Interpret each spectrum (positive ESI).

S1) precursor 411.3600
411.3594 | 23 "precursor",
348.3259 | 8,
203.1434 | 9 "C14H19O+",
190.1312 | 13,
189.1278 | 49 "C13H17O+",
175.1122 | 13 "C12H15O+",
149.0963 | 59 "C10H13O+",
130.0865 | 9 "C6H12NO2+",
121.1015 | 9 "C9H13+",
109.1013 | 9 "C8H13+",
95.0856 | 11 "C7H11+",
89.0597 | 11,
85.1013 | 7 "C6H13+",
85.0843 | 8,
84.0809 | 100 "C5H10N+",
83.0858 | 7 "C6H11+",
81.0701 | 9 "C6H9+",
69.0702 | 7
Interpretation: Level 3: C24H46N2O3 | [M+H]+ | FA 18:1 amide of lysine or isomer. Observed at 316 s.

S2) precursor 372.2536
372.2532 | 100 "precursor",
301.1794 | 5 "C19H25O3+ (C4H9N lost)",
175.0754 | 5 "C11H11O2+",
163.0752 | 12 "C10H11O2+",
149.0961 | 6 "C10H13O+",
149.0598 | 10 "C9H9O2+",
137.0236 | 5 "C7H5O3+",
123.0442 | 53 "C7H7O2+",
107.0856 | 5 "C8H11+",
107.0492 | 8 "C7H7O+",
98.0601 | 9 "C5H8NO+",
95.0856 | 13 "C7H11+",
93.0699 | 10 "C7H9+",
90.9766 | 15,
81.0700 | 7 "C6H9+",
81.0336 | 5 "C5H5O+",
72.0811 | 12 "C4H10N+",
67.0545 | 6 "C5H7+"
Interpretation: Likely formula C23H33NO3 ([M+H]+, ion C23H34NO3+). Likely class: Phenols. Estimated probability 0.87. Observed at 312 s.
Chance of each structure for C23H33NO3 [M+H]+: O=C(C=CC=CCCCCCCCCc1ccc(O)c(O)c1)N1CCCC1 (in silico), p=0.17 | other, p=0.83

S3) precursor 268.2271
251.2005 | 22 "C16H27O2+ (NH3 lost)",
176.1437 | 8,
135.1170 | 10 "C10H15+",
133.0321 | 12,
123.1172 | 8 "C9H15+",
121.1014 | 11 "C9H13+",
109.1013 | 17 "C8H13+",
107.0857 | 7 "C8H11+",
97.1014 | 13 "C7H13+",
95.0856 | 25 "C7H11+",
89.0599 | 7,
86.0601 | 100 "C4H8NO+",
83.0857 | 11 "C6H11+",
81.0700 | 18 "C6H9+",
71.0858 | 11 "C5H11+",
69.0702 | 16 "C5H9+",
67.0546 | 14 "C5H7+",
57.0704 | 16 "C4H9+"
Interpretation: The ion is C16H30NO2+. Estimated probability 0.99. Observed at 312 s.

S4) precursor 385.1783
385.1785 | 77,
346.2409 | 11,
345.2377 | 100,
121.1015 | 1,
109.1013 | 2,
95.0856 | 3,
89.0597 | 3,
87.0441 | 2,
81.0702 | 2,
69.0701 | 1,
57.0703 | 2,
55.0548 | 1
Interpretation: Unknown. Observed at 358 s.

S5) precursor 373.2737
373.2738 | 22 "precursor",
356.2666 | 25,
355.2634 | 100 "C24H35O2+ (H2O lost)",
338.2563 | 16,
337.2525 | 56 "C24H33O+ (2 H2O lost)",
213.1644 | 18 "C16H21+",
159.1169 | 17 "C12H15+",
149.0599 | 64 "C9H9O2+",
147.1175 | 18 "C11H15+",
145.1015 | 15 "C11H13+",
135.1172 | 22 "C10H15+",
133.1016 | 17 "C10H13+",
121.1016 | 15 "C9H13+",
111.0807 | 18 "C7H11O+",
107.0857 | 25 "C8H11+",
93.0700 | 56 "C7H9+",
81.0700 | 16 "C6H9+",
59.0609 | 36
Interpretation: The ion is C24H37O3+. Likely class: Steroids and steroid derivatives. Possibly formed in the source. Estimated probability 1.00. Observed at 301 s.

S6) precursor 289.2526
289.2527 | 65 "precursor",
220.0969 | 49,
203.1799 | 33 "C15H23+ (C5H10O lost)",
163.1480 | 47 "C12H19+",
149.1328 | 53 "C11H17+",
147.1172 | 36 "C11H15+",
135.1170 | 38 "C10H15+",
133.1014 | 35 "C10H13+",
123.1170 | 38 "C9H15+",
121.1014 | 79 "C9H13+",
119.0858 | 36 "C9H11+",
109.1013 | 92 "C8H13+",
107.0857 | 82 "C8H11+",
95.0856 | 100 "C7H11+",
93.0700 | 60 "C7H9+",
90.9767 | 79,
81.0701 | 79 "C6H9+",
69.0703 | 48 "C5H9+"
Interpretation: The ion is C20H33O+. Estimated probability 1.00. Observed at 313 s.

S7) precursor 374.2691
374.2691 | 55 "precursor",
302.1834 | 5,
301.1799 | 17 "C19H25O3+ (C4H11N lost)",
163.0754 | 21 "C10H11O2+",
149.0963 | 4,
149.0599 | 13 "C9H9O2+",
124.0477 | 6,
123.0443 | 100 "C7H7O2+",
121.1013 | 5 "C9H13+",
109.1014 | 5 "C8H13+",
107.0857 | 4 "C8H11+",
107.0493 | 10 "C7H7O+",
95.0856 | 6 "C7H11+",
81.0700 | 10 "C6H9+",
81.0337 | 6 "C5H5O+",
74.0967 | 9 "C4H12N+",
67.0546 | 8 "C5H7+",
57.0704 | 4 "C4H9+"
Interpretation: The ion is C23H36NO3+. Likely class: Phenols. Estimated probability 1.00. Observed at 320 s.

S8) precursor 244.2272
244.2273 | 12 "precursor",
228.2045 | 3,
227.2007 | 16 "C14H27O2+ (NH3 lost)",
226.2167 | 4 "C14H28NO+ (H2O lost)",
226.1804 | 3,
191.1801 | 2,
109.1014 | 5 "C8H13+",
97.1013 | 2,
95.0855 | 6 "C7H11+",
85.1013 | 3,
83.0856 | 3,
81.0700 | 4 "C6H9+",
71.0858 | 4 "C5H11+",
69.0701 | 2,
67.0546 | 2 "C5H7+",
63.0638 | 3,
62.0605 | 100 "C2H8NO+",
57.0704 | 9 "C4H9+"
Interpretation: Putatively N-lauroylethanolamine (C14H29NO2, [M+H]+): CCCCCCCCCCCC(=O)NCCO Chain, branch and double-bond positions are not determined. Compound class: Organic nitrogen compounds / Organonitrogen compounds. Observed at 294 s.

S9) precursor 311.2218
311.2211 | 11 "precursor",
295.2270 | 21,
294.2148 | 19,
293.2112 | 100 "C18H29O3+ (H2O lost)",
277.2169 | 14,
275.2006 | 21 "C18H27O2+ (2 H2O lost)",
247.2057 | 22 "C17H27O+ (CH2O2 + H2O lost)",
227.0703 | 11,
127.1121 | 12,
123.1170 | 16 "C9H15+",
121.1016 | 11 "C9H13+",
109.1015 | 23 "C8H13+",
97.1013 | 11 "C7H13+",
95.0856 | 20 "C7H11+",
81.0701 | 24 "C6H9+",
69.0703 | 17 "C5H9+",
67.0546 | 16 "C5H7+",
57.0704 | 17 "C4H9+"
Interpretation: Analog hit: 8-hydroxy-8-(3-octyloxiran-2-yl)octanoic acid | CCCCCCCCC1OC1C(O)CCCCCCC(=O)O | [M+H-H2O]+ | delta +13.9793 | +O -H2. Ion formula C18H31O4+. Treat the relationship as a lead only. Observed at 314 s.

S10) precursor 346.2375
346.2378 | 100 "precursor",
293.2112 | 32 "C18H29O3+ (C3H3N lost)",
273.1480 | 11 "C17H21O3+ (C4H11N lost)",
265.2161 | 26 "C17H29O2+ (C4H3NO lost)",
247.2062 | 14 "C17H27O+ (C4H5NO2 lost)",
163.0754 | 11 "C10H11O2+",
149.0599 | 16 "C9H9O2+",
133.1013 | 10 "C10H13+",
123.0442 | 68 "C7H7O2+",
121.1013 | 10 "C9H13+",
109.1014 | 12 "C8H13+",
107.0856 | 11 "C8H11+",
107.0492 | 12 "C7H7O+",
95.0854 | 13 "C7H11+",
93.0699 | 15 "C7H9+",
81.0700 | 14 "C6H9+",
79.0544 | 12 "C6H7+",
57.0703 | 15 "C4H9+"
Interpretation: Likely formula C21H31NO3 ([M+H]+, ion C21H32NO3+). Estimated probability 0.82. Observed at 291 s.
Chance of each structure for C21H31NO3 [M+H]+: CC(C)CNC(=O)C=CC=CCCCCCCc1ccc(O)c(O)c1 (in silico), p=0.11 | other, p=0.89

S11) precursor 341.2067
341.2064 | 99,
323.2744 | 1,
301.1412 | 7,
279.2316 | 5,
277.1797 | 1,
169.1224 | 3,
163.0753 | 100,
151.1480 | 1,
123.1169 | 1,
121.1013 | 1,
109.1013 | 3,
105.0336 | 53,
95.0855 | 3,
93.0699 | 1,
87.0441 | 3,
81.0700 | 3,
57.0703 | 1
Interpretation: Unassigned. Observed at 349 s.

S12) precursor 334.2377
334.2377 | 100 "precursor",
317.2096 | 1,
280.2351 | 1,
195.0998 | 1,
151.0756 | 3 "C9H11O2+",
149.0599 | 1,
123.0443 | 7 "C7H7O2+",
112.0758 | 1,
109.1013 | 1,
107.0858 | 1,
97.0648 | 1,
95.0855 | 2,
87.0999 | 3,
86.0965 | 61 "C5H12N+",
84.0809 | 1,
81.0701 | 1,
69.0702 | 1,
67.0546 | 1
Interpretation: Likely formula C20H31NO3 ([M+H]+, ion C20H32NO3+). Likely class: Piperidines. Estimated probability 0.94. Observed at 284 s.
Chance of each structure for C20H31NO3 [M+H]+: O=C(CCCCCCCCc1ccc(O)c(O)c1)N1CCCCC1 (in silico), p=0.22 | other, p=0.78

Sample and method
Sample origin: Homo sapiens
Instrument: Q Exactive
Study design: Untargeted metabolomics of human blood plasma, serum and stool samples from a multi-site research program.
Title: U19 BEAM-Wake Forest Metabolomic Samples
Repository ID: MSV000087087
